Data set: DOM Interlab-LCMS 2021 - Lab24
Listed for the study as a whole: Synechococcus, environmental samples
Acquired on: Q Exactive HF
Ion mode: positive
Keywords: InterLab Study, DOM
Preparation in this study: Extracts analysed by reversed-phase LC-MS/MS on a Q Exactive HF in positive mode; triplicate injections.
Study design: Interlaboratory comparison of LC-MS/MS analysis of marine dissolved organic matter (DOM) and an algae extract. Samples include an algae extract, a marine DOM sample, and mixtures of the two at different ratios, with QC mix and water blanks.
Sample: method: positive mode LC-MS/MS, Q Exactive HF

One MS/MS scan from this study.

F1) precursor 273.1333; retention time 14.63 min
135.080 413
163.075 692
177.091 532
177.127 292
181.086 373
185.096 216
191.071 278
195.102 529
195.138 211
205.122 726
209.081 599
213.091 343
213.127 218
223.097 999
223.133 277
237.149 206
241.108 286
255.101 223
Main product ions: 223.097 C12H15O4+, 163.075 C10H11O2+. Likely formula C13H20O6 ([M+H]+, ion C13H21O6+).
